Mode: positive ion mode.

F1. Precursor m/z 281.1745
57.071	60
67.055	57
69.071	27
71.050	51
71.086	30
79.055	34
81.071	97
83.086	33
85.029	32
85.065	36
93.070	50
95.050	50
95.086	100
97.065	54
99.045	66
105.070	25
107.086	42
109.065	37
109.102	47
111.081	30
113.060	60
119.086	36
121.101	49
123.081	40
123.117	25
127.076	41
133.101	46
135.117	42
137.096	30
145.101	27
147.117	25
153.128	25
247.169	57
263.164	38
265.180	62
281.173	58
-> No confident match or formula. RT 203 s.

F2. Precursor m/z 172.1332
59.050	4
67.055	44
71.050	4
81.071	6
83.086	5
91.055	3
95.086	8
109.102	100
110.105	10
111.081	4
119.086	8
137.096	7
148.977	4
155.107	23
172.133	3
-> The ion is C9H18NO2+. Confidence 1.00. RT 204 s.
Assigned peaks: m/z 67.055 C5H7+ | m/z 71.050 C4H7O+ | m/z 81.071 C6H9+ (loss of C3H9NO2) | m/z 83.086 C6H11+ (loss of C3H7NO2) | m/z 95.086 C7H11+ (loss of C2H7NO2) | m/z 109.102 C8H13+ (loss of CH5NO2) | m/z 119.086 C9H11+ (loss of 2 H2O + NH3) | m/z 137.096 C9H13O+ (loss of H2O + NH3) | m/z 155.107 C9H15O2+ (loss of NH3) | m/z 172.133 C9H18NO2+ (precursor)

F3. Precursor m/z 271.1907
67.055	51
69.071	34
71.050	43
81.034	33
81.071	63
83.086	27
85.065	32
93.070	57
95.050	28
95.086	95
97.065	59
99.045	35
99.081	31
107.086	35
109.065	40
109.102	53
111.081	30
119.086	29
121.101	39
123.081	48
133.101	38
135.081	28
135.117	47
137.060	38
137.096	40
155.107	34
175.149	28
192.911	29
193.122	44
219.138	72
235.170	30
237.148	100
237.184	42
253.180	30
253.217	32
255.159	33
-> Ion C15H27O4+, likely [M+H]+ of C15H26O4; structure open. Confidence 0.91. RT 204 s.
Assigned peaks: m/z 67.055 C5H7+ | m/z 69.071 C5H9+ | m/z 71.050 C4H7O+ | m/z 81.034 C5H5O+ | m/z 81.071 C6H9+ | m/z 83.086 C6H11+ | m/z 85.065 C5H9O+ | m/z 93.070 C7H9+ | m/z 95.050 C6H7O+ | m/z 95.086 C7H11+ | m/z 97.065 C6H9O+ | m/z 99.045 C5H7O2+ | m/z 99.081 C6H11O+ | m/z 107.086 C8H11+ | m/z 109.065 C7H9O+ | m/z 109.102 C8H13+ | m/z 111.081 C7H11O+ | m/z 119.086 C9H11+ | m/z 121.101 C9H13+ | m/z 123.081 C8H11O+ | m/z 133.101 C10H13+ | m/z 135.081 C9H11O+ | m/z 135.117 C10H15+ | m/z 137.060 C8H9O2+ | m/z 137.096 C9H13O+ | m/z 155.107 C9H15O2+ | m/z 175.149 C13H19+ (loss of C2H8O4) | m/z 193.122 C12H17O2+ (loss of C3H10O2) | m/z 219.138 C14H19O2+ (loss of CH8O2) | m/z 235.170 C15H23O2+ (loss of 2 H2O) | m/z 237.148 C14H21O3+ (loss of CH6O) | m/z 253.180 C15H25O3+ (loss of H2O) | m/z 255.159 C14H23O4+ (loss of CH4)

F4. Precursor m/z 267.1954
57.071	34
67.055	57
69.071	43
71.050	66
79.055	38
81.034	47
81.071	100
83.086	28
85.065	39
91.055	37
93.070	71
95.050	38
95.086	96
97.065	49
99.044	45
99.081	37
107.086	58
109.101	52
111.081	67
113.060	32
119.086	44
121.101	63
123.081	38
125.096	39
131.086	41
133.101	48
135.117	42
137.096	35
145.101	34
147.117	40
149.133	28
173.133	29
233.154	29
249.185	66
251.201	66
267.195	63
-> The ion is C16H27O3+. Confidence 1.00. RT 210 s.
Assigned peaks: m/z 57.071 C4H9+ | m/z 67.055 C5H7+ | m/z 69.071 C5H9+ | m/z 71.050 C4H7O+ | m/z 79.055 C6H7+ | m/z 81.034 C5H5O+ | m/z 81.071 C6H9+ | m/z 83.086 C6H11+ | m/z 85.065 C5H9O+ | m/z 91.055 C7H7+ | m/z 93.070 C7H9+ | m/z 95.050 C6H7O+ | m/z 95.086 C7H11+ | m/z 97.065 C6H9O+ | m/z 99.044 C5H7O2+ | m/z 99.081 C6H11O+ | m/z 107.086 C8H11+ | m/z 109.101 C8H13+ | m/z 111.081 C7H11O+ | m/z 113.060 C6H9O2+ | m/z 119.086 C9H11+ | m/z 121.101 C9H13+ | m/z 123.081 C8H11O+ | m/z 125.096 C8H13O+ | m/z 131.086 C10H11+ | m/z 133.101 C10H13+ | m/z 135.117 C10H15+ | m/z 137.096 C9H13O+ | m/z 145.101 C11H13+ | m/z 147.117 C11H15+ | m/z 149.133 C11H17+ | m/z 173.133 C13H17+ (loss of C3H10O3) | m/z 233.154 C15H21O2+ (loss of CH6O) | m/z 249.185 C16H25O2+ (loss of H2O) | m/z 267.195 C16H27O3+ (precursor)

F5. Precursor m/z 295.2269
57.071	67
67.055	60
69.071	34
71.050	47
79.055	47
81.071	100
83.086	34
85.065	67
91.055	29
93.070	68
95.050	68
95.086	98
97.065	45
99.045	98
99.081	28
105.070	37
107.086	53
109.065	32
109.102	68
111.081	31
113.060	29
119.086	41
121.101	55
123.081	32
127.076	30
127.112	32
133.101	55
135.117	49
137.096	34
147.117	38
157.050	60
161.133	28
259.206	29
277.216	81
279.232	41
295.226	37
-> The ion is C18H31O3+. Confidence 1.00. RT 213 s.
Assigned peaks: m/z 57.071 C4H9+ | m/z 67.055 C5H7+ | m/z 69.071 C5H9+ | m/z 71.050 C4H7O+ | m/z 79.055 C6H7+ | m/z 81.071 C6H9+ | m/z 83.086 C6H11+ | m/z 85.065 C5H9O+ | m/z 91.055 C7H7+ | m/z 93.070 C7H9+ | m/z 95.050 C6H7O+ | m/z 95.086 C7H11+ | m/z 97.065 C6H9O+ | m/z 99.045 C5H7O2+ | m/z 99.081 C6H11O+ | m/z 105.070 C8H9+ | m/z 107.086 C8H11+ | m/z 109.065 C7H9O+ | m/z 109.102 C8H13+ | m/z 111.081 C7H11O+ | m/z 113.060 C6H9O2+ | m/z 119.086 C9H11+ | m/z 121.101 C9H13+ | m/z 123.081 C8H11O+ | m/z 127.076 C7H11O2+ | m/z 127.112 C8H15O+ | m/z 133.101 C10H13+ | m/z 135.117 C10H15+ | m/z 137.096 C9H13O+ | m/z 147.117 C11H15+ | m/z 161.133 C12H17+ | m/z 259.206 C18H27O+ (loss of 2 H2O) | m/z 277.216 C18H29O2+ (loss of H2O) | m/z 295.226 C18H31O3+ (precursor)

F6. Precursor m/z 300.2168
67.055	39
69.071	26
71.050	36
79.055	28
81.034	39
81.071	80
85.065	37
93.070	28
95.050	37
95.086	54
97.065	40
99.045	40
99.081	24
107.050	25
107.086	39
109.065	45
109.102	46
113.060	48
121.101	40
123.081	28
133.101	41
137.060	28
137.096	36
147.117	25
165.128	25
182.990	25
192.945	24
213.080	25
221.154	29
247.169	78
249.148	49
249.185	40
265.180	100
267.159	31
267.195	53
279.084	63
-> Ion C16H30NO4+, likely [M+NH4]+ of C16H26O4; structure open. Confidence 0.91. RT 214 s.
Assigned peaks: m/z 67.055 C5H7+ | m/z 69.071 C5H9+ | m/z 71.050 C4H7O+ | m/z 79.055 C6H7+ | m/z 81.034 C5H5O+ | m/z 81.071 C6H9+ | m/z 85.065 C5H9O+ | m/z 93.070 C7H9+ | m/z 95.050 C6H7O+ | m/z 95.086 C7H11+ | m/z 97.065 C6H9O+ | m/z 99.045 C5H7O2+ | m/z 99.081 C6H11O+ | m/z 107.050 C7H7O+ | m/z 107.086 C8H11+ | m/z 109.065 C7H9O+ | m/z 109.102 C8H13+ | m/z 113.060 C6H9O2+ | m/z 121.101 C9H13+ | m/z 123.081 C8H11O+ | m/z 133.101 C10H13+ | m/z 137.060 C8H9O2+ | m/z 137.096 C9H13O+ | m/z 147.117 C11H15+ | m/z 165.128 C11H17O+ | m/z 221.154 C14H21O2+ (loss of C2H9NO2) | m/z 247.169 C16H23O2+ (loss of 2 H2O + NH3) | m/z 265.180 C16H25O3+ (loss of H2O + NH3)

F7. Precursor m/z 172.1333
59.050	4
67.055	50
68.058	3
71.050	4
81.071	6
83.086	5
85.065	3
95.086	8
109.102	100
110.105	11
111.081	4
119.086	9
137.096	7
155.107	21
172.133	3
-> Ion C9H18NO2+, likely [M+NH4]+ of C9H14O2; structure open. Confidence 0.95. RT 214 s.
Assigned peaks: m/z 67.055 C5H7+ | m/z 71.050 C4H7O+ | m/z 81.071 C6H9+ (loss of C3H9NO2) | m/z 83.086 C6H11+ (loss of C3H7NO2) | m/z 95.086 C7H11+ (loss of C2H7NO2) | m/z 109.102 C8H13+ (loss of CH5NO2) | m/z 119.086 C9H11+ (loss of 2 H2O + NH3) | m/z 137.096 C9H13O+ (loss of H2O + NH3) | m/z 155.107 C9H15O2+ (loss of NH3) | m/z 172.133 C9H18NO2+ (precursor)

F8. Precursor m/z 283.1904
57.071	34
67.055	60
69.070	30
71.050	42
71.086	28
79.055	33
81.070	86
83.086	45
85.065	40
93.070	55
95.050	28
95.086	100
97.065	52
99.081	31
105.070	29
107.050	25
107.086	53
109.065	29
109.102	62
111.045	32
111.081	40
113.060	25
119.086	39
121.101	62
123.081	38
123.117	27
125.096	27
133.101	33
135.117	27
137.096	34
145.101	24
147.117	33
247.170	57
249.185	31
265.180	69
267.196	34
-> The ion is C16H27O4+. Confidence 0.99. RT 214 s.
Assigned peaks: m/z 57.071 C4H9+ | m/z 67.055 C5H7+ | m/z 69.070 C5H9+ | m/z 71.050 C4H7O+ | m/z 71.086 C5H11+ | m/z 79.055 C6H7+ | m/z 81.070 C6H9+ | m/z 83.086 C6H11+ | m/z 85.065 C5H9O+ | m/z 93.070 C7H9+ | m/z 95.050 C6H7O+ | m/z 95.086 C7H11+ | m/z 97.065 C6H9O+ | m/z 99.081 C6H11O+ | m/z 105.070 C8H9+ | m/z 107.050 C7H7O+ | m/z 107.086 C8H11+ | m/z 109.065 C7H9O+ | m/z 109.102 C8H13+ | m/z 111.045 C6H7O2+ | m/z 111.081 C7H11O+ | m/z 113.060 C6H9O2+ | m/z 119.086 C9H11+ | m/z 121.101 C9H13+ | m/z 123.081 C8H11O+ | m/z 123.117 C9H15+ | m/z 125.096 C8H13O+ | m/z 133.101 C10H13+ | m/z 135.117 C10H15+ | m/z 137.096 C9H13O+ | m/z 145.101 C11H13+ | m/z 147.117 C11H15+ | m/z 247.170 C16H23O2+ (loss of 2 H2O) | m/z 265.180 C16H25O3+ (loss of H2O)

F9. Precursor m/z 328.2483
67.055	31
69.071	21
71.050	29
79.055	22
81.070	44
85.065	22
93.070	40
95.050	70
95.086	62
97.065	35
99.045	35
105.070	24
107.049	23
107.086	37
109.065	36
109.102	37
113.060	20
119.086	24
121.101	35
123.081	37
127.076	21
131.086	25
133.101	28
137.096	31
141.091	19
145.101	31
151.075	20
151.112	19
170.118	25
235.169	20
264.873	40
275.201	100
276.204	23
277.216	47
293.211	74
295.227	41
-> The ion is C18H34NO4+. Confidence 0.93. RT 215 s.
Assigned peaks: m/z 67.055 C5H7+ | m/z 69.071 C5H9+ | m/z 71.050 C4H7O+ | m/z 79.055 C6H7+ | m/z 81.070 C6H9+ | m/z 85.065 C5H9O+ | m/z 93.070 C7H9+ | m/z 95.050 C6H7O+ | m/z 95.086 C7H11+ | m/z 97.065 C6H9O+ | m/z 99.045 C5H7O2+ | m/z 105.070 C8H9+ | m/z 107.049 C7H7O+ | m/z 107.086 C8H11+ | m/z 109.065 C7H9O+ | m/z 109.102 C8H13+ | m/z 113.060 C6H9O2+ | m/z 119.086 C9H11+ | m/z 121.101 C9H13+ | m/z 123.081 C8H11O+ | m/z 127.076 C7H11O2+ | m/z 131.086 C10H11+ | m/z 133.101 C10H13+ | m/z 137.096 C9H13O+ | m/z 141.091 C8H13O2+ | m/z 145.101 C11H13+ | m/z 151.075 C9H11O2+ | m/z 151.112 C10H15O+ | m/z 170.118 C9H16NO2+ | m/z 235.169 C15H23O2+ (loss of C3H11NO2) | m/z 275.201 C18H27O2+ (loss of 2 H2O + NH3) | m/z 293.211 C18H29O3+ (loss of H2O + NH3)

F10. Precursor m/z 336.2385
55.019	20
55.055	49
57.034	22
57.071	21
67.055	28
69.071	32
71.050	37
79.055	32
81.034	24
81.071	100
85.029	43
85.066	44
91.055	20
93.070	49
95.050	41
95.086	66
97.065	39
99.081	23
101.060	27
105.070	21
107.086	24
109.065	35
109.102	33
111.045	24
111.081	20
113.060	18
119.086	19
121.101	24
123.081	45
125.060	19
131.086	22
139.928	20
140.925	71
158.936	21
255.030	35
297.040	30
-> Ion C16H34NO6+, likely [M+NH4]+ of C16H30O6; structure open. Confidence 0.94. RT 216 s.
Assigned peaks: m/z 55.019 C3H3O+ | m/z 55.055 C4H7+ | m/z 57.034 C3H5O+ | m/z 57.071 C4H9+ | m/z 67.055 C5H7+ | m/z 69.071 C5H9+ | m/z 71.050 C4H7O+ | m/z 79.055 C6H7+ | m/z 81.034 C5H5O+ | m/z 81.071 C6H9+ | m/z 85.029 C4H5O2+ | m/z 85.066 C5H9O+ | m/z 91.055 C7H7+ | m/z 93.070 C7H9+ | m/z 95.050 C6H7O+ | m/z 95.086 C7H11+ | m/z 97.065 C6H9O+ | m/z 99.081 C6H11O+ | m/z 101.060 C5H9O2+ | m/z 105.070 C8H9+ | m/z 107.086 C8H11+ | m/z 109.065 C7H9O+ | m/z 109.102 C8H13+ | m/z 111.045 C6H7O2+ | m/z 111.081 C7H11O+ | m/z 113.060 C6H9O2+ | m/z 119.086 C9H11+ | m/z 121.101 C9H13+ | m/z 123.081 C8H11O+ | m/z 125.060 C7H9O2+ | m/z 131.086 C10H11+

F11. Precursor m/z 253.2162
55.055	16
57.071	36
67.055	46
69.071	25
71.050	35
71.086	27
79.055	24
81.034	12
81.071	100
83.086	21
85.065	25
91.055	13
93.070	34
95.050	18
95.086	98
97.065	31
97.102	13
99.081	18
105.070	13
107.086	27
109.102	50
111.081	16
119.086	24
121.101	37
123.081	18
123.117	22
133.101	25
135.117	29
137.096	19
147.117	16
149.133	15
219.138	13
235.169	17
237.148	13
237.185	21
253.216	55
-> The ion is C16H29O2+. Confidence 1.00. RT 217 s.
Assigned peaks: m/z 55.055 C4H7+ | m/z 57.071 C4H9+ | m/z 67.055 C5H7+ | m/z 69.071 C5H9+ | m/z 71.050 C4H7O+ | m/z 71.086 C5H11+ | m/z 79.055 C6H7+ | m/z 81.034 C5H5O+ | m/z 81.071 C6H9+ | m/z 83.086 C6H11+ | m/z 85.065 C5H9O+ | m/z 91.055 C7H7+ | m/z 93.070 C7H9+ | m/z 95.050 C6H7O+ | m/z 95.086 C7H11+ | m/z 97.065 C6H9O+ | m/z 97.102 C7H13+ | m/z 99.081 C6H11O+ | m/z 105.070 C8H9+ | m/z 107.086 C8H11+ | m/z 109.102 C8H13+ | m/z 111.081 C7H11O+ | m/z 119.086 C9H11+ | m/z 121.101 C9H13+ | m/z 123.081 C8H11O+ | m/z 123.117 C9H15+ | m/z 133.101 C10H13+ | m/z 135.117 C10H15+ | m/z 137.096 C9H13O+ | m/z 149.133 C11H17+ | m/z 237.185 C15H25O2+ (loss of CH4) | m/z 253.216 C16H29O2+ (precursor)

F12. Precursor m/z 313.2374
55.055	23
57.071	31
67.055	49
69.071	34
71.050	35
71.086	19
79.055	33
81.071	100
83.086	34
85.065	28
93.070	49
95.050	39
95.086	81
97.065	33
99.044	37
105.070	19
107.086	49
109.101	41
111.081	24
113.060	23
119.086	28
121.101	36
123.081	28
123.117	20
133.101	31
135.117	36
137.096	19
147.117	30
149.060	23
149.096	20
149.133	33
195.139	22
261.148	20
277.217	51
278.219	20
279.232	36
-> The ion is C18H33O4+. Confidence 1.00. RT 220 s.
Assigned peaks: m/z 55.055 C4H7+ | m/z 57.071 C4H9+ | m/z 67.055 C5H7+ | m/z 69.071 C5H9+ | m/z 71.050 C4H7O+ | m/z 71.086 C5H11+ | m/z 79.055 C6H7+ | m/z 81.071 C6H9+ | m/z 83.086 C6H11+ | m/z 85.065 C5H9O+ | m/z 93.070 C7H9+ | m/z 95.050 C6H7O+ | m/z 95.086 C7H11+ | m/z 97.065 C6H9O+ | m/z 99.044 C5H7O2+ | m/z 105.070 C8H9+ | m/z 107.086 C8H11+ | m/z 109.101 C8H13+ | m/z 111.081 C7H11O+ | m/z 113.060 C6H9O2+ | m/z 119.086 C9H11+ | m/z 121.101 C9H13+ | m/z 123.081 C8H11O+ | m/z 123.117 C9H15+ | m/z 133.101 C10H13+ | m/z 135.117 C10H15+ | m/z 137.096 C9H13O+ | m/z 147.117 C11H15+ | m/z 149.060 C9H9O2+ | m/z 149.096 C10H13O+ | m/z 149.133 C11H17+ | m/z 195.139 C12H19O2+ | m/z 277.217 C18H29O2+ (loss of 2 H2O)

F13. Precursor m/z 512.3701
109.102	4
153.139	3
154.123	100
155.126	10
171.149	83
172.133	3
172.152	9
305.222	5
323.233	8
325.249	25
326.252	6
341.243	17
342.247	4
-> No confident match or formula. RT 220 s.

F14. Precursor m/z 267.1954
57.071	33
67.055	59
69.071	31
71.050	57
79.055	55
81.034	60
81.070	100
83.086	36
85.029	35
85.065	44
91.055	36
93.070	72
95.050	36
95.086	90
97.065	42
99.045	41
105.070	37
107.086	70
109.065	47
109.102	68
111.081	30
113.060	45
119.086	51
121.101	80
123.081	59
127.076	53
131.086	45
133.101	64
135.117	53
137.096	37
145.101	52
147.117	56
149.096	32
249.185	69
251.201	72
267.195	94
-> The ion is C16H27O3+. Confidence 1.00. RT 221 s.
Assigned peaks: m/z 57.071 C4H9+ | m/z 67.055 C5H7+ | m/z 69.071 C5H9+ | m/z 71.050 C4H7O+ | m/z 79.055 C6H7+ | m/z 81.034 C5H5O+ | m/z 81.070 C6H9+ | m/z 83.086 C6H11+ | m/z 85.029 C4H5O2+ | m/z 85.065 C5H9O+ | m/z 91.055 C7H7+ | m/z 93.070 C7H9+ | m/z 95.050 C6H7O+ | m/z 95.086 C7H11+ | m/z 97.065 C6H9O+ | m/z 99.045 C5H7O2+ | m/z 105.070 C8H9+ | m/z 107.086 C8H11+ | m/z 109.065 C7H9O+ | m/z 109.102 C8H13+ | m/z 111.081 C7H11O+ | m/z 113.060 C6H9O2+ | m/z 119.086 C9H11+ | m/z 121.101 C9H13+ | m/z 123.081 C8H11O+ | m/z 127.076 C7H11O2+ | m/z 131.086 C10H11+ | m/z 133.101 C10H13+ | m/z 135.117 C10H15+ | m/z 137.096 C9H13O+ | m/z 145.101 C11H13+ | m/z 147.117 C11H15+ | m/z 149.096 C10H13O+ | m/z 249.185 C16H25O2+ (loss of H2O) | m/z 267.195 C16H27O3+ (precursor)

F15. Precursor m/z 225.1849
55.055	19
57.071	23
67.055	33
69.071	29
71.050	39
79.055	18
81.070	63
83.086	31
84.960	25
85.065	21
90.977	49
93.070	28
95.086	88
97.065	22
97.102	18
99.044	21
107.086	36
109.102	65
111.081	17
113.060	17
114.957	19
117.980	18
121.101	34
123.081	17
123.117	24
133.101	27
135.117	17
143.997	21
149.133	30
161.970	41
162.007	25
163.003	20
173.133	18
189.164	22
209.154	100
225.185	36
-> The ion is C14H25O2+. Confidence 1.00. RT 222 s.
Assigned peaks: m/z 55.055 C4H7+ | m/z 57.071 C4H9+ | m/z 67.055 C5H7+ | m/z 69.071 C5H9+ | m/z 71.050 C4H7O+ | m/z 79.055 C6H7+ | m/z 81.070 C6H9+ | m/z 83.086 C6H11+ | m/z 85.065 C5H9O+ | m/z 93.070 C7H9+ | m/z 95.086 C7H11+ | m/z 97.065 C6H9O+ | m/z 97.102 C7H13+ | m/z 99.044 C5H7O2+ | m/z 107.086 C8H11+ | m/z 109.102 C8H13+ | m/z 111.081 C7H11O+ | m/z 113.060 C6H9O2+ | m/z 121.101 C9H13+ | m/z 123.081 C8H11O+ | m/z 123.117 C9H15+ | m/z 135.117 C10H15+ (loss of C4H10O2) | m/z 149.133 C11H17+ (loss of C3H8O2) | m/z 173.133 C13H17+ (loss of CH8O2) | m/z 189.164 C14H21+ (loss of 2 H2O) | m/z 209.154 C13H21O2+ (loss of CH4) | m/z 225.185 C14H25O2+ (precursor)

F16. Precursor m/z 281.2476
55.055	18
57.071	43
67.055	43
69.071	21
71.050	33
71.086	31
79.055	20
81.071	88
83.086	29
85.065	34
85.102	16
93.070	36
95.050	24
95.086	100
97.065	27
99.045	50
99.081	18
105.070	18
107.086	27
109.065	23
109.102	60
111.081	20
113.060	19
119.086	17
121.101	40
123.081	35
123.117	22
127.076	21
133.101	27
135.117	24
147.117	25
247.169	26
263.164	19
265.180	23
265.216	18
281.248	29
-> The ion is C18H33O2+. Confidence 1.00. RT 222 s.
Assigned peaks: m/z 55.055 C4H7+ | m/z 57.071 C4H9+ | m/z 67.055 C5H7+ | m/z 69.071 C5H9+ | m/z 71.050 C4H7O+ | m/z 71.086 C5H11+ | m/z 79.055 C6H7+ | m/z 81.071 C6H9+ | m/z 83.086 C6H11+ | m/z 85.065 C5H9O+ | m/z 85.102 C6H13+ | m/z 93.070 C7H9+ | m/z 95.050 C6H7O+ | m/z 95.086 C7H11+ | m/z 97.065 C6H9O+ | m/z 99.045 C5H7O2+ | m/z 99.081 C6H11O+ | m/z 105.070 C8H9+ | m/z 107.086 C8H11+ | m/z 109.065 C7H9O+ | m/z 109.102 C8H13+ | m/z 111.081 C7H11O+ | m/z 113.060 C6H9O2+ | m/z 119.086 C9H11+ | m/z 121.101 C9H13+ | m/z 123.081 C8H11O+ | m/z 123.117 C9H15+ | m/z 127.076 C7H11O2+ | m/z 133.101 C10H13+ | m/z 135.117 C10H15+ | m/z 147.117 C11H15+ | m/z 281.248 C18H33O2+ (precursor)

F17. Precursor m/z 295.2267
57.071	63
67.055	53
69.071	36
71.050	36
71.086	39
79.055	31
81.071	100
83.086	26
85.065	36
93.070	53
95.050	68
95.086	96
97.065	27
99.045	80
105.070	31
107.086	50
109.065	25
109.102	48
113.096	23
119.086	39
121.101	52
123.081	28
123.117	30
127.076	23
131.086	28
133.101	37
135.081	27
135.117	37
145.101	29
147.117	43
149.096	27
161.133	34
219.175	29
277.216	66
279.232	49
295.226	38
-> The ion is C18H31O3+. Confidence 1.00. RT 224 s.
Assigned peaks: m/z 57.071 C4H9+ | m/z 67.055 C5H7+ | m/z 69.071 C5H9+ | m/z 71.050 C4H7O+ | m/z 71.086 C5H11+ | m/z 79.055 C6H7+ | m/z 81.071 C6H9+ | m/z 83.086 C6H11+ | m/z 85.065 C5H9O+ | m/z 93.070 C7H9+ | m/z 95.050 C6H7O+ | m/z 95.086 C7H11+ | m/z 97.065 C6H9O+ | m/z 99.045 C5H7O2+ | m/z 105.070 C8H9+ | m/z 107.086 C8H11+ | m/z 109.065 C7H9O+ | m/z 109.102 C8H13+ | m/z 113.096 C7H13O+ | m/z 119.086 C9H11+ | m/z 121.101 C9H13+ | m/z 123.081 C8H11O+ | m/z 123.117 C9H15+ | m/z 127.076 C7H11O2+ | m/z 131.086 C10H11+ | m/z 133.101 C10H13+ | m/z 135.081 C9H11O+ | m/z 135.117 C10H15+ | m/z 145.101 C11H13+ | m/z 147.117 C11H15+ | m/z 149.096 C10H13O+ | m/z 161.133 C12H17+ | m/z 219.175 C15H23O+ (loss of C3H8O2) | m/z 277.216 C18H29O2+ (loss of H2O) | m/z 295.226 C18H31O3+ (precursor)

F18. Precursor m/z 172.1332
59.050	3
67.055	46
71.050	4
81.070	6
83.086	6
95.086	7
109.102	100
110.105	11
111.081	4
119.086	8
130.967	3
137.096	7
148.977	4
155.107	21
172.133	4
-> Ion C9H18NO2+, likely [M+NH4]+ of C9H14O2; structure open. Confidence 0.95. RT 225 s.
Assigned peaks: m/z 67.055 C5H7+ | m/z 71.050 C4H7O+ | m/z 81.070 C6H9+ (loss of C3H9NO2) | m/z 83.086 C6H11+ (loss of C3H7NO2) | m/z 95.086 C7H11+ (loss of C2H7NO2) | m/z 109.102 C8H13+ (loss of CH5NO2) | m/z 111.081 C7H11O+ (loss of C2H7NO) | m/z 119.086 C9H11+ (loss of 2 H2O + NH3) | m/z 137.096 C9H13O+ (loss of H2O + NH3) | m/z 155.107 C9H15O2+ (loss of NH3) | m/z 172.133 C9H18NO2+ (precursor)

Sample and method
Instrument: Q Exactive
Study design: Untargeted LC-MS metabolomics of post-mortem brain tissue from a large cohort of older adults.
Run type: blank
Dataset: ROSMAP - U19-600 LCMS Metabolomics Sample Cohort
Keywords: brain
